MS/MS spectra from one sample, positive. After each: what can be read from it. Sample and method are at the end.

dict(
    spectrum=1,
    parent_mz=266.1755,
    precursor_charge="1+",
    ions={81.070: (18, "C6H9+"), 84.045: (31, "C4H6NO+"), 95.086: (9, "C7H11+"), 114.055: (56, "C5H8NO2+"), 130.050: 28, 137.133: (25, "C10H17+"), 142.050: 100, 156.066: (4, "C7H10NO3+"), 198.113: (4, "C10H16NO3+ (C5H8 lost)"), 266.176: (71, "C15H24NO3+ (precursor)")}
)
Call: Composition C15H24NO3+; not identified further. (p = 1.00). Eluted at 504 s.

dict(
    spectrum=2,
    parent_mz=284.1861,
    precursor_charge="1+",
    ions={79.055: (6, "C6H7+"), 81.070: (100, "C6H9+"), 84.045: (13, "C4H6NO+"), 95.086: (20, "C7H11+"), 102.055: (9, "C4H8NO2+"), 130.050: 21, 137.133: (12, "C10H17+ (piece *CC=C(C)CCC=C(C)C)"), 148.061: (39, "C5H10NO4+")}
)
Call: Level 2: N-geranyl-L-glutamic acid | C15H26NO4 | [M]+ | C(CCC(=O)O)([NH2+]CC=C(C)CCC=C(C)C)C(=O)O. Class: Organic acids and derivatives / Carboxylic acids and derivatives. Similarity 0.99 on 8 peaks. Eluted at 504 s.

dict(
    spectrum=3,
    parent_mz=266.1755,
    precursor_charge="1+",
    ions={81.070: (18, "C6H9+"), 84.045: (32, "C4H6NO+"), 95.086: (9, "C7H11+"), 114.055: (54, "C5H8NO2+"), 130.050: 27, 137.133: (28, "C10H17+"), 142.050: 100, 198.112: (5, "C10H16NO3+ (C5H8 lost)"), 210.113: (4, "C11H16NO3+ (C4H8 lost)"), 266.175: (73, "C15H24NO3+ (precursor)")}
)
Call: Composition C15H24NO3+; not identified further. (p = 1.00). Eluted at 509 s.

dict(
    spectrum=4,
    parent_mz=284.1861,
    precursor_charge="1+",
    ions={79.054: (4, "C6H7+"), 81.070: (100, "C6H9+"), 84.045: (11, "C4H6NO+"), 95.086: (21, "C7H11+"), 102.055: (8, "C4H8NO2+"), 130.050: 19, 137.133: (11, "C10H17+ (piece *CC=C(C)CCC=C(C)C)"), 148.061: (38, "C5H10NO4+")}
)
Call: Level 2: N-geranyl-L-glutamic acid | C15H26NO4 | [M]+ | CC(C)=CCCC(C)=CC[NH2+]C(CCC(=O)O)C(=O)O. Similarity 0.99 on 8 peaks. Eluted at 510 s.

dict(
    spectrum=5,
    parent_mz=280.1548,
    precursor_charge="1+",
    ions={80.050: (17, "C5H6N+"), 85.029: (4, "C4H5O2+"), 164.071: (4, "C9H10NO2+"), 192.066: (19, "C10H10NO3+ (C5H12O lost)"), 210.076: (83, "C10H12NO4+ (C5H10 lost)"), 224.092: (8, "C11H14NO4+ (C4H8 lost)"), 234.149: (8, "C14H20NO2+ (CH2O2 lost)"), 262.144: (4, "C15H20NO3+ (H2O lost)"), 280.155: (100, "C15H22NO4+ (precursor)")}
)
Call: Composition C15H22NO4+; not identified further. Class: Carboxylic acids and derivatives. (p = 0.99). Eluted at 513 s.

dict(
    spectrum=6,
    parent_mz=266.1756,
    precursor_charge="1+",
    ions={81.070: (17, "C6H9+"), 84.045: (32, "C4H6NO+"), 95.086: (9, "C7H11+"), 114.055: (53, "C5H8NO2+"), 130.050: 27, 137.133: (25, "C10H17+"), 142.050: 100, 156.066: (4, "C7H10NO3+"), 198.113: (4, "C10H16NO3+ (C5H8 lost)"), 266.175: (72, "C15H24NO3+ (precursor)")}
)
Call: Composition C15H24NO3+; not identified further. (p = 1.00). Eluted at 514 s.

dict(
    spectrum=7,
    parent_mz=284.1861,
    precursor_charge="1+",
    ions={79.055: (5, "C6H7+"), 81.070: (100, "C6H9+"), 84.045: (13, "C4H6NO+"), 95.086: (21, "C7H11+"), 102.055: (8, "C4H8NO2+"), 130.050: 21, 137.133: (12, "C10H17+ (piece *CC=C(C)CCC=C(C)C)"), 148.061: (39, "C5H10NO4+")}
)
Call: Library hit: N-geranyl-L-glutamic acid; C15H26NO4; [M]+; CC(C)=CCCC(C)=CC[NH2+]C(CCC(=O)O)C(=O)O. Class: Organic acids and derivatives > Carboxylic acids and derivatives. Eluted at 515 s.

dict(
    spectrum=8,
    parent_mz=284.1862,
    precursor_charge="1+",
    ions={79.055: (4, "C6H7+"), 81.070: (100, "C6H9+"), 84.045: (9, "C4H6NO+"), 95.086: (20, "C7H11+"), 102.055: (8, "C4H8NO2+"), 130.050: 16, 137.133: (9, "C10H17+ (piece *CC=C(C)CCC=C(C)C)"), 148.061: (36, "C5H10NO4+")}
)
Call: N-geranyl-L-glutamic acid, C15H26NO4, [M]+, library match (level 2). SMILES CC(C)=CCCC(C)=CC[NH2+]C(CCC(=O)O)C(=O)O. Eluted at 521 s.

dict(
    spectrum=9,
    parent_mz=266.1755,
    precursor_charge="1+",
    ions={81.070: (19, "C6H9+"), 84.045: (31, "C4H6NO+"), 95.086: (8, "C7H11+"), 114.055: (54, "C5H8NO2+"), 130.050: 27, 137.133: (26, "C10H17+"), 142.050: 100, 156.066: (4, "C7H10NO3+"), 198.113: (5, "C10H16NO3+ (C5H8 lost)"), 266.175: (73, "C15H24NO3+ (precursor)")}
)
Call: Composition C15H24NO3+; not identified further. (p = 1.00). Eluted at 525 s.

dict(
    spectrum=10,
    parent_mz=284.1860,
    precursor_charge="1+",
    ions={79.054: (5, "C6H7+"), 81.070: (100, "C6H9+"), 84.045: (12, "C4H6NO+"), 95.086: (20, "C7H11+"), 102.055: (8, "C4H8NO2+"), 130.050: 22, 137.133: (9, "C10H17+ (piece *CC=C(C)CCC=C(C)C)"), 148.061: (39, "C5H10NO4+")}
)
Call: N-geranyl-L-glutamic acid, C15H26NO4, [M]+, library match (level 2). SMILES CC(C)=CCCC(C)=CC[NH2+]C(CCC(=O)O)C(=O)O. Eluted at 526 s.

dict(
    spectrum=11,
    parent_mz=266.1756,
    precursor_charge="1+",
    ions={81.070: (20, "C6H9+"), 84.045: (30, "C4H6NO+"), 95.086: (8, "C7H11+"), 114.055: (52, "C5H8NO2+"), 130.050: 27, 137.133: (25, "C10H17+"), 142.050: 100, 156.066: (4, "C7H10NO3+"), 198.113: (5, "C10H16NO3+ (C5H8 lost)"), 266.175: (73, "C15H24NO3+ (precursor)")}
)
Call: Composition C15H24NO3+; not identified further. (p = 1.00). Eluted at 530 s.

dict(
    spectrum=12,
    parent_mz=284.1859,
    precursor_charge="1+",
    ions={79.054: (6, "C6H7+"), 81.070: (100, "C6H9+"), 84.045: (14, "C4H6NO+"), 95.086: (22, "C7H11+"), 102.055: (7, "C4H8NO2+"), 130.050: 23, 137.133: (11, "C10H17+ (piece *CC=C(C)CCC=C(C)C)"), 148.061: (45, "C5H10NO4+")}
)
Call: N-geranyl-L-glutamic acid, C15H26NO4, [M]+, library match (level 2). SMILES CC(C)=CCCC(C)=CC[NH2+]C(CCC(=O)O)C(=O)O. Compound class: Organic acids and derivatives > Carboxylic acids and derivatives. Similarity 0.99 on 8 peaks. Eluted at 532 s.

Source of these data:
MS platform: Q Exactive
Material: L-NGG
Run type: standard
Method: Q Exactive LC-MS
Project: 220420 PlumesBlooms EnvMetabOrbi
MassIVE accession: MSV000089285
